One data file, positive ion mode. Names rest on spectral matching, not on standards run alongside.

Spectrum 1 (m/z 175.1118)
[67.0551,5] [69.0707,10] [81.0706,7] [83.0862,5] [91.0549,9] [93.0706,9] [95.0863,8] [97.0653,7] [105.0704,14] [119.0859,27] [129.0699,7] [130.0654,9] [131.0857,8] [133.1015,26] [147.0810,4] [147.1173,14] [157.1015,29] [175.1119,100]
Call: Composition C12H15O+; not identified further. May be an in-source fragment. (p = 1.00). RT = 762 s.
Peak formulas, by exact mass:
- 175.1119 C12H15O+ (precursor)
- 157.1015 C12H13+ (loss of H2O)
- 147.1173 C11H15+ (loss of CO)
- 147.0810 C10H11O+ (loss of C2H4)
- 133.1015 C10H13+ (loss of C2H2O)
- 131.0857 C10H11+ (loss of C2H4O)
- 129.0699 C10H9+ (loss of C2H6O)
- 119.0859 C9H11+ (loss of C3H4O)
- 105.0704 C8H9+ (loss of C4H6O)
- 97.0653 C6H9O+ (loss of C6H6)
- 95.0863 C7H11+ (loss of C5H4O)
- 93.0706 C7H9+ (loss of C5H6O)
- 91.0549 C7H7+ (loss of C5H8O)
- 83.0862 C6H11+ (loss of C6H4O)
- 81.0706 C6H9+ (loss of C6H6O)
- 69.0707 C5H9+
- 67.0551 C5H7+

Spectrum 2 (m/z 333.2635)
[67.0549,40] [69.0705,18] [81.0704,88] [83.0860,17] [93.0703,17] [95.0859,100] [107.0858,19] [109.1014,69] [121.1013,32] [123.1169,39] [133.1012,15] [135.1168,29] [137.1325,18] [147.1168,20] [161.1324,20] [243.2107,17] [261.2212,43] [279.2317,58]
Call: Likely formula C18H36O5 ([M+H]+, ion C18H37O5+). Likely class: Fatty Acyls. (p = 0.99). RT = 762 s.
Peak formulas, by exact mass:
- 279.2317 C18H31O2+ (loss of 3 H2O)
- 261.2212 C18H29O+ (loss of H8O4)
- 243.2107 C18H27+ (loss of H10O5)
- 161.1324 C12H17+
- 147.1168 C11H15+
- 137.1325 C10H17+
- 135.1168 C10H15+
- 133.1012 C10H13+
- 123.1169 C9H15+
- 121.1013 C9H13+
- 109.1014 C8H13+
- 107.0858 C8H11+
- 95.0859 C7H11+
- 93.0703 C7H9+
- 83.0860 C6H11+
- 81.0704 C6H9+
- 69.0705 C5H9+
- 67.0549 C5H7+

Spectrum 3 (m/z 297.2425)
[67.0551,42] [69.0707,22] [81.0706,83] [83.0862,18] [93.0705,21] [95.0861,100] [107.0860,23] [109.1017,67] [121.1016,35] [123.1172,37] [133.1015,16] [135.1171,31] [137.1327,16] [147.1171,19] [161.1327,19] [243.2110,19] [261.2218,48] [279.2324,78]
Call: Composition C18H33O3+; not identified further. (p = 1.00). RT = 762 s.
Peak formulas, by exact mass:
- 279.2324 C18H31O2+ (loss of H2O)
- 261.2218 C18H29O+ (loss of 2 H2O)
- 243.2110 C18H27+ (loss of 3 H2O)
- 161.1327 C12H17+
- 147.1171 C11H15+
- 137.1327 C10H17+
- 135.1171 C10H15+
- 133.1015 C10H13+
- 123.1172 C9H15+
- 121.1016 C9H13+
- 109.1017 C8H13+
- 107.0860 C8H11+
- 95.0861 C7H11+
- 93.0705 C7H9+
- 83.0862 C6H11+
- 81.0706 C6H9+
- 69.0707 C5H9+
- 67.0551 C5H7+

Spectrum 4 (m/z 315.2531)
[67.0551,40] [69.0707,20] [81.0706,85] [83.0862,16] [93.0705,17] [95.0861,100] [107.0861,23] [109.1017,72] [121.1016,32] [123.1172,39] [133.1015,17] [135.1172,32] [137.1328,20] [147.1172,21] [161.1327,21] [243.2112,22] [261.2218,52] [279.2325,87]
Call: Likely formula C18H34O4 ([M+H]+, ion C18H35O4+). (p = 0.81). RT = 763 s.
Structure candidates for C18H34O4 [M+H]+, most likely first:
- 18-hydroxy-(9,10)-epoxy-octadecanoate, O=C(O)CCCCCCCC1OC1CCCCCCCCO (0.10)
- not listed (0.90)
Peak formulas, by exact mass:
- 279.2325 C18H31O2+ (loss of 2 H2O)
- 261.2218 C18H29O+ (loss of 3 H2O)
- 243.2112 C18H27+ (loss of H8O4)
- 161.1327 C12H17+
- 147.1172 C11H15+
- 137.1328 C10H17+
- 135.1172 C10H15+
- 133.1015 C10H13+
- 123.1172 C9H15+
- 121.1016 C9H13+
- 109.1017 C8H13+
- 107.0861 C8H11+
- 95.0861 C7H11+
- 93.0705 C7H9+
- 83.0862 C6H11+
- 81.0706 C6H9+
- 69.0707 C5H9+
- 67.0551 C5H7+

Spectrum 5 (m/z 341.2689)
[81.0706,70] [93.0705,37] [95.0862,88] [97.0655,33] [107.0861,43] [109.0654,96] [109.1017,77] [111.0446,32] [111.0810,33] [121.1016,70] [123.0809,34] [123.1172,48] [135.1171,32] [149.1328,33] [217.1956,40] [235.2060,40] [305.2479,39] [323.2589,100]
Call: Composition C20H37O4+; not identified further. (p = 1.00). RT = 763 s.
Peak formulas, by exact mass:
- 323.2589 C20H35O3+ (loss of H2O)
- 305.2479 C20H33O2+ (loss of 2 H2O)
- 235.2060 C16H27O+
- 149.1328 C11H17+
- 135.1171 C10H15+
- 123.1172 C9H15+
- 123.0809 C8H11O+
- 121.1016 C9H13+
- 111.0810 C7H11O+
- 111.0446 C6H7O2+
- 109.1017 C8H13+
- 109.0654 C7H9O+
- 107.0861 C8H11+
- 97.0655 C6H9O+
- 95.0862 C7H11+
- 93.0705 C7H9+
- 81.0706 C6H9+

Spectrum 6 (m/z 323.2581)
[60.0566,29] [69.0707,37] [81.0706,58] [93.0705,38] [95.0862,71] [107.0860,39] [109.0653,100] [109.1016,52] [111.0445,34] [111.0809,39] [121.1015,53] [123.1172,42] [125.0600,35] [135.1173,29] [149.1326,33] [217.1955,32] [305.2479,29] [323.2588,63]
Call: Composition C20H35O3+; not identified further. (p = 1.00) May be an in-source fragment of scan 5. RT = 763 s.
Peak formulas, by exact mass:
- 323.2588 C20H35O3+ (precursor)
- 305.2479 C20H33O2+ (loss of H2O)
- 217.1955 C16H25+
- 149.1326 C11H17+
- 135.1173 C10H15+
- 125.0600 C7H9O2+
- 123.1172 C9H15+
- 121.1015 C9H13+
- 111.0809 C7H11O+
- 111.0445 C6H7O2+
- 109.1016 C8H13+
- 109.0653 C7H9O+
- 107.0860 C8H11+
- 95.0862 C7H11+
- 93.0705 C7H9+
- 81.0706 C6H9+
- 69.0707 C5H9+

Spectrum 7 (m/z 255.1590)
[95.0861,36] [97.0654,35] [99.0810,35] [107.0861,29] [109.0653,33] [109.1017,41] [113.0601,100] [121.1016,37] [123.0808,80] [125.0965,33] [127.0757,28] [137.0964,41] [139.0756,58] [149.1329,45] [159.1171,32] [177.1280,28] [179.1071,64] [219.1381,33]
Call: Composition C14H23O4+; not identified further. (p = 1.00). RT = 763 s.
Peak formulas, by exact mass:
- 219.1381 C14H19O2+ (loss of 2 H2O)
- 179.1071 C11H15O2+ (loss of C3H8O2)
- 177.1280 C12H17O+ (loss of C2H6O3)
- 159.1171 C12H15+ (loss of C2H8O4)
- 149.1329 C11H17+
- 139.0756 C8H11O2+
- 137.0964 C9H13O+
- 127.0757 C7H11O2+
- 125.0965 C8H13O+
- 123.0808 C8H11O+
- 121.1016 C9H13+
- 113.0601 C6H9O2+
- 109.1017 C8H13+
- 109.0653 C7H9O+
- 107.0861 C8H11+
- 99.0810 C6H11O+
- 97.0654 C6H9O+
- 95.0861 C7H11+

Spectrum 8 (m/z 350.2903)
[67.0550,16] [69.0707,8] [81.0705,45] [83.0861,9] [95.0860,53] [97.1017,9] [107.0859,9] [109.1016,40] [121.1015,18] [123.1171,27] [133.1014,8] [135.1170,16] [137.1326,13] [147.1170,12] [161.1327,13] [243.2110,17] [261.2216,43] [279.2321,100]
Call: Likely formula C18H36O5 ([M+NH4]+, ion C18H40NO5+). Likely class: Fatty Acyls. (p = 0.95). RT = 764 s.
Structure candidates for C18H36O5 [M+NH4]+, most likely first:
- Isophloionolic acid, O=C(O)CCCCCCCC(O)C(O)CCCCCCCCO (0.19)
- not listed (0.81)
Peak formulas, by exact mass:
- 279.2321 C18H31O2+ (loss of H9NO3)
- 261.2216 C18H29O+ (loss of H11NO4)
- 161.1327 C12H17+
- 147.1170 C11H15+
- 137.1326 C10H17+
- 135.1170 C10H15+
- 133.1014 C10H13+
- 123.1171 C9H15+
- 121.1015 C9H13+
- 109.1016 C8H13+
- 107.0859 C8H11+
- 97.1017 C7H13+
- 95.0860 C7H11+
- 83.0861 C6H11+
- 81.0705 C6H9+
- 69.0707 C5H9+
- 67.0550 C5H7+

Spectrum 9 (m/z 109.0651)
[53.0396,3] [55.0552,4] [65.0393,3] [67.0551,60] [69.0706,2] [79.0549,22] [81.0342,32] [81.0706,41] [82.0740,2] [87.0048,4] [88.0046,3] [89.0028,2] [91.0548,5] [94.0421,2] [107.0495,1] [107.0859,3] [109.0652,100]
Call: Composition C7H9O+; not identified further. (p = 1.00). RT = 764 s.
Peak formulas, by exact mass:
- 109.0652 C7H9O+ (precursor)
- 91.0548 C7H7+ (loss of H2O)
- 81.0706 C6H9+ (loss of CO)
- 81.0342 C5H5O+ (loss of C2H4)
- 79.0549 C6H7+ (loss of CH2O)
- 67.0551 C5H7+ (loss of C2H2O)
- 65.0393 C5H5+ (loss of C2H4O)
- 55.0552 C4H7+ (loss of C3H2O)
- 53.0396 C4H5+ (loss of C3H4O)

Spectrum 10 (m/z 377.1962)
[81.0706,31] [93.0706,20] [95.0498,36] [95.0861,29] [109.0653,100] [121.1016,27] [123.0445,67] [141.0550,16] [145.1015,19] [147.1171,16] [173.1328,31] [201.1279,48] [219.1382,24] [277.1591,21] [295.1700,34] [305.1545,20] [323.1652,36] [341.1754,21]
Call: Composition C21H29O6+; not identified further. (p = 1.00). RT = 765 s.
Peak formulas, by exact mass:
- 341.1754 C21H25O4+ (loss of 2 H2O)
- 323.1652 C21H23O3+ (loss of 3 H2O)
- 305.1545 C21H21O2+ (loss of H8O4)
- 295.1700 C20H23O2+ (loss of CH6O4)
- 277.1591 C20H21O+
- 219.1382 C14H19O2+
- 201.1279 C14H17O+
- 173.1328 C13H17+
- 147.1171 C11H15+
- 145.1015 C11H13+
- 141.0550 C7H9O3+
- 123.0445 C7H7O2+
- 121.1016 C9H13+
- 109.0653 C7H9O+
- 95.0861 C7H11+
- 95.0498 C6H7O+
- 93.0706 C7H9+
- 81.0706 C6H9+

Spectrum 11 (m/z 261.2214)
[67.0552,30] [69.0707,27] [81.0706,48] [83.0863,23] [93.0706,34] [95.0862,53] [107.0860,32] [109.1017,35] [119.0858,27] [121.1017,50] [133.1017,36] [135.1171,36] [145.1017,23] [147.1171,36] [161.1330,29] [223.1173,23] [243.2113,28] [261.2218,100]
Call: Composition C18H29O+; not identified further. (p = 1.00). RT = 766 s.
Peak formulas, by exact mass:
- 261.2218 C18H29O+ (precursor)
- 243.2113 C18H27+ (loss of H2O)
- 161.1330 C12H17+
- 147.1171 C11H15+
- 145.1017 C11H13+
- 135.1171 C10H15+
- 133.1017 C10H13+
- 121.1017 C9H13+
- 119.0858 C9H11+
- 109.1017 C8H13+
- 107.0860 C8H11+
- 95.0862 C7H11+
- 93.0706 C7H9+
- 83.0863 C6H11+
- 81.0706 C6H9+
- 69.0707 C5H9+
- 67.0552 C5H7+

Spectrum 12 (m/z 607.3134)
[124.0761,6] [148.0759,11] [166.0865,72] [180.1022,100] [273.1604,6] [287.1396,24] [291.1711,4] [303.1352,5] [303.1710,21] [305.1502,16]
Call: Composition C33H43N4O7+; not identified further. Likely class: Tetrapyrroles and derivatives. (p = 0.97). RT = 766 s.
Peak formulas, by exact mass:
- 305.1502 C16H21N2O4+
- 303.1710 C17H23N2O3+
- 303.1352 C16H19N2O4+
- 291.1711 C16H23N2O3+
- 287.1396 C16H19N2O3+
- 273.1604 C16H21N2O2+
- 180.1022 C10H14NO2+
- 166.0865 C9H12NO2+
- 148.0759 C9H10NO+
- 124.0761 C7H10NO+

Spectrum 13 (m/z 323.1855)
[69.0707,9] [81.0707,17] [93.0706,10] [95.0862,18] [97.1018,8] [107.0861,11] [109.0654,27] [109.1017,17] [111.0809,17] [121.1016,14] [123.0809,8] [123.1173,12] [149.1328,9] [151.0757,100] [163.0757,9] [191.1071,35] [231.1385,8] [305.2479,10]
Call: Likely formula C18H26O5 ([M+H]+, ion C18H27O5+). (p = 0.85). RT = 768 s.
Peak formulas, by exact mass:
- 231.1385 C15H19O2+ (loss of C3H8O3)
- 191.1071 C12H15O2+
- 163.0757 C10H11O2+
- 151.0757 C9H11O2+
- 149.1328 C11H17+
- 123.1173 C9H15+
- 123.0809 C8H11O+
- 121.1016 C9H13+
- 111.0809 C7H11O+
- 109.1017 C8H13+
- 109.0654 C7H9O+
- 107.0861 C8H11+
- 97.1018 C7H13+
- 95.0862 C7H11+
- 93.0706 C7H9+
- 81.0707 C6H9+
- 69.0707 C5H9+

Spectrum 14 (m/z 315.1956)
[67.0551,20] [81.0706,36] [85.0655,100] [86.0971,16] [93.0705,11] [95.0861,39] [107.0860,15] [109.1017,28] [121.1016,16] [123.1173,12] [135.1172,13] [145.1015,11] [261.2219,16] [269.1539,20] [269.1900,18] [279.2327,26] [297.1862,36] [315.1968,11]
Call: Precursor ion composition C20H27O3+; no structure assigned. RT = 769 s.
Peak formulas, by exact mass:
- 315.1968 C20H27O3+ (precursor)
- 297.1862 C20H25O2+ (loss of H2O)
- 269.1900 C19H25O+ (loss of CH2O2)
- 269.1539 C18H21O2+ (loss of C2H6O)
- 145.1015 C11H13+
- 135.1172 C10H15+
- 123.1173 C9H15+
- 121.1016 C9H13+
- 109.1017 C8H13+
- 107.0860 C8H11+
- 95.0861 C7H11+
- 93.0705 C7H9+
- 85.0655 C5H9O+
- 81.0706 C6H9+
- 67.0551 C5H7+

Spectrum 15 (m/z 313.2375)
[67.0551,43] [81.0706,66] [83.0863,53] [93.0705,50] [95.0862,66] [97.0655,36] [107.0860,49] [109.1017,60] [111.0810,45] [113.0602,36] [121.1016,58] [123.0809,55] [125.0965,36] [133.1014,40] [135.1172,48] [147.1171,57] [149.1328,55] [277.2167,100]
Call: Likely formula C18H32O4 ([M+H]+, ion C18H33O4+). (p = 0.76). RT = 769 s.
Peak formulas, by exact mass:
- 277.2167 C18H29O2+ (loss of 2 H2O)
- 149.1328 C11H17+
- 147.1171 C11H15+
- 135.1172 C10H15+
- 133.1014 C10H13+
- 125.0965 C8H13O+
- 123.0809 C8H11O+
- 121.1016 C9H13+
- 113.0602 C6H9O2+
- 111.0810 C7H11O+
- 109.1017 C8H13+
- 107.0860 C8H11+
- 97.0655 C6H9O+
- 95.0862 C7H11+
- 93.0705 C7H9+
- 83.0863 C6H11+
- 81.0706 C6H9+
- 67.0551 C5H7+

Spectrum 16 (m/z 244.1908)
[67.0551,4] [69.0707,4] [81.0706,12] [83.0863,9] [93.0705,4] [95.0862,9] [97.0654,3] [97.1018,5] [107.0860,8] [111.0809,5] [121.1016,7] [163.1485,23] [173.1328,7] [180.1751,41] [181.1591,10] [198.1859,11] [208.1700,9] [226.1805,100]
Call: Likely formula C13H25NO3 ([M+H]+, ion C13H26NO3+). Likely class: Fatty Acyls. (p = 0.99). RT = 770 s.
Structure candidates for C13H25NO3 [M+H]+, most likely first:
- 13-amino-13-oxotridecanoic acid, NC(=O)CCCCCCCCCCCC(=O)O (in silico) (0.21)
- not listed (0.79)
Peak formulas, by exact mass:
- 226.1805 C13H24NO2+ (loss of H2O)
- 208.1700 C13H22NO+ (loss of 2 H2O)
- 198.1859 C12H24NO+ (loss of CH2O2)
- 181.1591 C12H21O+ (loss of CH5NO2)
- 180.1751 C12H22N+ (loss of CH2O2 + H2O)
- 173.1328 C13H17+ (loss of H9NO3)
- 163.1485 C12H19+ (loss of CH7NO3)
- 121.1016 C9H13+
- 111.0809 C7H11O+
- 107.0860 C8H11+
- 97.1018 C7H13+
- 95.0862 C7H11+
- 83.0863 C6H11+
- 81.0706 C6H9+

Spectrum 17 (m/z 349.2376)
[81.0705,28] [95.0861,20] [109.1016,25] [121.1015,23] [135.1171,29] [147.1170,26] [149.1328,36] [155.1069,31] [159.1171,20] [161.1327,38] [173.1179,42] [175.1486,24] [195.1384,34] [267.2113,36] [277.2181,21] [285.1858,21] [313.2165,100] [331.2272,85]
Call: Composition C21H33O4+; not identified further. (p = 1.00). RT = 771 s.
Peak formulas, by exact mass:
- 331.2272 C21H31O3+ (loss of H2O)
- 313.2165 C21H29O2+ (loss of 2 H2O)
- 285.1858 C19H25O2+ (loss of C2H8O2)
- 277.2181 C18H29O2+ (loss of C3H4O2)
- 267.2113 C20H27+ (loss of CH6O4)
- 195.1384 C12H19O2+
- 175.1486 C13H19+
- 173.1179 C9H17O3+
- 161.1327 C12H17+
- 159.1171 C12H15+
- 155.1069 C9H15O2+
- 149.1328 C11H17+
- 147.1170 C11H15+
- 135.1171 C10H15+
- 121.1015 C9H13+
- 109.1016 C8H13+
- 95.0861 C7H11+
- 81.0705 C6H9+

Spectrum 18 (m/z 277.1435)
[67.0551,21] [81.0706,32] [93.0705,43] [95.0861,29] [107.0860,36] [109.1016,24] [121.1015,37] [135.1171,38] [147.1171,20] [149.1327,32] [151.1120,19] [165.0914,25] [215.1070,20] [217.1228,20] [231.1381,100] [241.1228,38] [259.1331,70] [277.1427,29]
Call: Composition C16H21O4+; not identified further. (p = 0.99). RT = 771 s.
Structure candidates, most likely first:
- CC1=C(C)C(=O)C(CCC2(C)CCC(=O)O2)=C(C)C1=O as [M+H]+ (0.11)
- CC(=CCC1=C(C)C(=O)C(C)=C(C)C1=O)CCC(=O)O as [M+H]+ (0.07)
- Tocopheronic acid, CC1=C(C)C(=O)C(CCC(C)(O)CCC(=O)O)=C(C)C1=O as [M+H-H2O]+ (0.06)
- not listed (0.76)
Peak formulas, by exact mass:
- 277.1427 C16H21O4+ (precursor)
- 259.1331 C16H19O3+ (loss of H2O)
- 241.1228 C16H17O2+ (loss of 2 H2O)
- 231.1381 C15H19O2+ (loss of CH2O2)
- 217.1228 C14H17O2+ (loss of C2H4O2)
- 215.1070 C14H15O2+ (loss of C2H6O2)
- 165.0914 C10H13O2+
- 151.1120 C10H15O+
- 149.1327 C11H17+
- 147.1171 C11H15+
- 135.1171 C10H15+
- 121.1015 C9H13+
- 109.1016 C8H13+
- 107.0860 C8H11+
- 95.0861 C7H11+
- 93.0705 C7H9+
- 81.0706 C6H9+
- 67.0551 C5H7+

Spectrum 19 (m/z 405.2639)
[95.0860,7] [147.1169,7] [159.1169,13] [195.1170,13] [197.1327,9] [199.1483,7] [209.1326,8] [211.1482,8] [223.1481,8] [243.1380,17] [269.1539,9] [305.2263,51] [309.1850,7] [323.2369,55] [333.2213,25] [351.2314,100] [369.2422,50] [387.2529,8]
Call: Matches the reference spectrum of 3a-7,12-diketo-cholanic-acid. Formula C24H36O5, ion [M+H]+, structure CC(CCC(=O)O)C1CCC2C3C(=O)CC4CC(O)CCC4(C)C3CC(=O)C12C. Belongs to Lipids and lipid-like molecules > Steroids and steroid derivatives. RT = 772 s.
Peak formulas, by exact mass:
- 387.2529 C24H35O4+ (loss of H2O)
- 369.2422 C24H33O3+ (loss of 2 H2O)
- 351.2314 C24H31O2+ (loss of 3 H2O)
- 333.2213 C24H29O+ (loss of H8O4)
- 323.2369 C23H31O+ (loss of CH6O4)
- 309.1850 C21H25O2+ (loss of C3H12O3)
- 305.2263 C23H29+
- 243.1380 C16H19O2+
- 211.1482 C16H19+
- 209.1326 C16H17+
- 199.1483 C15H19+
- 197.1327 C15H17+
- 195.1170 C15H15+
- 159.1169 C12H15+
- 147.1169 C11H15+
- 95.0860 C7H11+

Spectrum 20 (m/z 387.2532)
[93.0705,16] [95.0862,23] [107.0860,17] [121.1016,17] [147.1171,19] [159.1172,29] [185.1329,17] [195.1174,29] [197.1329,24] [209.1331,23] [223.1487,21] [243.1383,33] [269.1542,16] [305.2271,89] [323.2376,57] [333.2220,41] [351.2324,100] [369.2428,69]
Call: Composition C24H35O4+; not identified further. Likely class: Steroids and steroid derivatives. May be an in-source fragment. (p = 1.00). RT = 772 s.
Peak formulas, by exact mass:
- 369.2428 C24H33O3+ (loss of H2O)
- 351.2324 C24H31O2+ (loss of 2 H2O)
- 333.2220 C24H29O+ (loss of 3 H2O)
- 323.2376 C23H31O+ (loss of CH2O2 + H2O)
- 305.2271 C23H29+ (loss of CH6O4)
- 269.1542 C18H21O2+
- 243.1383 C16H19O2+
- 223.1487 C17H19+
- 209.1331 C16H17+
- 197.1329 C15H17+
- 195.1174 C15H15+
- 185.1329 C14H17+
- 159.1172 C12H15+
- 147.1171 C11H15+
- 121.1016 C9H13+
- 107.0860 C8H11+
- 95.0862 C7H11+
- 93.0705 C7H9+

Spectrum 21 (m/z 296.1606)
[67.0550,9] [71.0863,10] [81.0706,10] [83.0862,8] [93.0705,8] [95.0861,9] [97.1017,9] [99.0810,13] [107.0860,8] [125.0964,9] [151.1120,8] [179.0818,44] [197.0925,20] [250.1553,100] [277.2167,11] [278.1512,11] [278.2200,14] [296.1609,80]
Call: Likely formula C14H21N3O4 ([M+H]+, ion C14H22N3O4+). Likely class: Carboxylic acids and derivatives. (p = 0.86). RT = 772 s.
Peak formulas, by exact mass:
- 296.1609 C14H22N3O4+ (precursor)
- 278.1512 C14H20N3O3+ (loss of H2O)
- 250.1553 C13H20N3O2+ (loss of CH2O2)
- 197.0925 C9H13N2O3+ (loss of C5H9NO)
- 179.0818 C9H11N2O2+
- 151.1120 C10H15O+
- 125.0964 C8H13O+
- 107.0860 C8H11+
- 99.0810 C6H11O+
- 97.1017 C7H13+
- 95.0861 C7H11+
- 93.0705 C7H9+
- 83.0862 C6H11+
- 81.0706 C6H9+
- 71.0863 C5H11+
- 67.0550 C5H7+

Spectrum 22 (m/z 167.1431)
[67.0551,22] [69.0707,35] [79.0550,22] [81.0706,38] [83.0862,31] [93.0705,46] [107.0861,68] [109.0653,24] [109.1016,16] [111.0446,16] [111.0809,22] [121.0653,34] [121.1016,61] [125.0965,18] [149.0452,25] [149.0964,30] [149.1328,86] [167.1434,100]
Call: Composition C11H19O+; not identified further. (p = 1.00). RT = 773 s.
Peak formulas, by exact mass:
- 167.1434 C11H19O+ (precursor)
- 149.1328 C11H17+ (loss of H2O)
- 125.0965 C8H13O+ (loss of C3H6)
- 121.1016 C9H13+ (loss of C2H6O)
- 111.0809 C7H11O+ (loss of C4H8)
- 109.1016 C8H13+ (loss of C3H6O)
- 109.0653 C7H9O+ (loss of C4H10)
- 107.0861 C8H11+ (loss of C3H8O)
- 93.0705 C7H9+ (loss of C4H10O)
- 83.0862 C6H11+ (loss of C5H8O)
- 81.0706 C6H9+ (loss of C5H10O)
- 79.0550 C6H7+ (loss of C5H12O)
- 69.0707 C5H9+ (loss of C6H10O)
- 67.0551 C5H7+

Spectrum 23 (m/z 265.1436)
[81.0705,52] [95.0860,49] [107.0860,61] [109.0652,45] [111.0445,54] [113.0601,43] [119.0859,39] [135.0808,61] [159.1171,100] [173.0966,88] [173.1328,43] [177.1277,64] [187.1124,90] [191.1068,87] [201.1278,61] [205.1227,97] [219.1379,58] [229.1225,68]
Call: Composition C15H21O4+; not identified further. (p = 1.00). RT = 773 s.
Peak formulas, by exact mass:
- 229.1225 C15H17O2+ (loss of 2 H2O)
- 219.1379 C14H19O2+ (loss of CH2O2)
- 205.1227 C13H17O2+ (loss of C2H4O2)
- 201.1278 C14H17O+ (loss of CH2O2 + H2O)
- 191.1068 C12H15O2+ (loss of C3H6O2)
- 187.1124 C13H15O+ (loss of C2H6O3)
- 177.1277 C12H17O+ (loss of C3H4O3)
- 173.1328 C13H17+ (loss of C2H4O4)
- 173.0966 C12H13O+ (loss of C3H8O3)
- 159.1171 C12H15+
- 135.0808 C9H11O+
- 119.0859 C9H11+
- 113.0601 C6H9O2+
- 111.0445 C6H7O2+
- 109.0652 C7H9O+
- 107.0860 C8H11+
- 95.0860 C7H11+
- 81.0705 C6H9+

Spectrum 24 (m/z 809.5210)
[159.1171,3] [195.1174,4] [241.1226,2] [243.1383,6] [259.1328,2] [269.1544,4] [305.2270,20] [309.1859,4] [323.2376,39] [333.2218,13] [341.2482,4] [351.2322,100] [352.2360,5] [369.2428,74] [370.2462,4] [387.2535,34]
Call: Composition C48H73O10+; not identified further. Likely class: Steroids and steroid derivatives. (p = 0.99). RT = 773 s.
Peak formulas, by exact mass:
- 387.2535 C24H35O4+
- 369.2428 C24H33O3+
- 351.2322 C24H31O2+
- 333.2218 C24H29O+
- 323.2376 C23H31O+
- 305.2270 C23H29+
- 243.1383 C16H19O2+

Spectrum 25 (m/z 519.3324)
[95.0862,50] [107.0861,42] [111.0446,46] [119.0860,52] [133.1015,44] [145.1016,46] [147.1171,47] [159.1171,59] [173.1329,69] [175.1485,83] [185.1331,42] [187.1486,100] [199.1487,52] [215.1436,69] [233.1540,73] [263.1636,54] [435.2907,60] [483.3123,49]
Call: Best ion formula, uncertain: C30H47O7+. (p = 0.88). RT = 773 s.
Peak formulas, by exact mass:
- 483.3123 C30H43O5+ (loss of 2 H2O)
- 435.2907 C29H39O3+ (loss of CH8O4)
- 263.1636 C16H23O3+
- 233.1540 C15H21O2+
- 215.1436 C15H19O+
- 199.1487 C15H19+
- 187.1486 C14H19+
- 185.1331 C14H17+
- 175.1485 C13H19+
- 173.1329 C13H17+
- 159.1171 C12H15+
- 147.1171 C11H15+
- 145.1016 C11H13+
- 133.1015 C10H13+
- 119.0860 C9H11+
- 111.0446 C6H7O2+
- 107.0861 C8H11+
- 95.0862 C7H11+

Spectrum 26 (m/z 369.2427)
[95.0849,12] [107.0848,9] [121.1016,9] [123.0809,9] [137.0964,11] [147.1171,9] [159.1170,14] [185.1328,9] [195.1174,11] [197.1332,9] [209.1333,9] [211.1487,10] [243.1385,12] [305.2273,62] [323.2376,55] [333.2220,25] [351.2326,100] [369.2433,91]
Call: Composition C24H33O3+; not identified further. Likely class: Steroids and steroid derivatives. May be an in-source fragment. (p = 1.00). RT = 774 s.
Peak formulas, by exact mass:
- 369.2433 C24H33O3+ (precursor)
- 351.2326 C24H31O2+ (loss of H2O)
- 333.2220 C24H29O+ (loss of 2 H2O)
- 323.2376 C23H31O+ (loss of CH2O2)
- 305.2273 C23H29+ (loss of CH2O2 + H2O)
- 243.1385 C16H19O2+
- 211.1487 C16H19+
- 209.1333 C16H17+
- 197.1332 C15H17+
- 195.1174 C15H15+
- 185.1328 C14H17+
- 159.1170 C12H15+
- 147.1171 C11H15+
- 137.0964 C9H13O+
- 123.0809 C8H11O+
- 121.1016 C9H13+
- 95.0849 C7H11+

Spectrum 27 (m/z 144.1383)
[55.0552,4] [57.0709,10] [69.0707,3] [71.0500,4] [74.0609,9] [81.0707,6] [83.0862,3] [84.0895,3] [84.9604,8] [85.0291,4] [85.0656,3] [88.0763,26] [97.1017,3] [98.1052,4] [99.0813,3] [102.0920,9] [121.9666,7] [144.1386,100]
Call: Likely formula C8H17NO ([M+H]+, ion C8H18NO+). (p = 0.95). RT = 774 s.
Structure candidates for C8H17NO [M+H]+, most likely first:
- Octanamide, CCCCCCCC(N)=O (0.38)
- not listed (0.62)
Peak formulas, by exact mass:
- 144.1386 C8H18NO+ (precursor)
- 102.0920 C5H12NO+ (loss of C3H6)
- 99.0813 C6H11O+ (loss of C2H7N)
- 97.1017 C7H13+ (loss of CH5NO)
- 88.0763 C4H10NO+ (loss of C4H8)
- 85.0656 C5H9O+ (loss of C3H9N)
- 83.0862 C6H11+ (loss of C2H7NO)
- 81.0707 C6H9+ (loss of C2H9NO)
- 74.0609 C3H8NO+ (loss of C5H10)
- 71.0500 C4H7O+ (loss of C4H11N)
- 69.0707 C5H9+ (loss of C3H9NO)
- 57.0709 C4H9+ (loss of C4H9NO)
- 55.0552 C4H7+ (loss of C4H11NO)

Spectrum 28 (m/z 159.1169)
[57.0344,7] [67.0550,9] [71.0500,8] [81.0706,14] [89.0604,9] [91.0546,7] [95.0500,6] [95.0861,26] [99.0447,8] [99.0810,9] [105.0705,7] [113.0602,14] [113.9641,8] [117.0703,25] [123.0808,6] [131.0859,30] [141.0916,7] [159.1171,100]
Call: Composition C12H15+; not identified further. (p = 0.97). RT = 775 s.
Peak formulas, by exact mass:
- 159.1171 C12H15+ (precursor)
- 131.0859 C10H11+ (loss of C2H4)
- 117.0703 C9H9+ (loss of C3H6)
- 105.0705 C8H9+ (loss of C4H6)
- 95.0861 C7H11+ (loss of C5H4)
- 91.0546 C7H7+ (loss of C5H8)
- 81.0706 C6H9+ (loss of C6H6)
- 67.0550 C5H7+ (loss of C7H8)

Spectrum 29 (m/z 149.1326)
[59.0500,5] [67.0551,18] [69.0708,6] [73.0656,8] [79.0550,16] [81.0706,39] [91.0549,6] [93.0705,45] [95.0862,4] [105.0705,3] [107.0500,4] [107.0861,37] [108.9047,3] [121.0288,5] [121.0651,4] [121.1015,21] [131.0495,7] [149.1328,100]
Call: Composition C11H17+; not identified further. (p = 1.00). RT = 776 s.
Peak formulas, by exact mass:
- 149.1328 C11H17+ (precursor)
- 121.1015 C9H13+ (loss of C2H4)
- 107.0861 C8H11+ (loss of C3H6)
- 105.0705 C8H9+ (loss of C3H8)
- 95.0862 C7H11+ (loss of C4H6)
- 93.0705 C7H9+ (loss of C4H8)
- 91.0549 C7H7+ (loss of C4H10)
- 81.0706 C6H9+ (loss of C5H8)
- 79.0550 C6H7+ (loss of C5H10)
- 69.0708 C5H9+ (loss of C6H8)
- 67.0551 C5H7+ (loss of C6H10)

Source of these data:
Source: Mus musculus
MS platform: Q-Exactive
Study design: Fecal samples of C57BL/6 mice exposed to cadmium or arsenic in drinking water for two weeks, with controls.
Strain: C57BL/6
Material: feces
Method: nanoLC Q-Exactive positive DDA
Time: 2 weeks exposure
Medium: drinking water
Dataset: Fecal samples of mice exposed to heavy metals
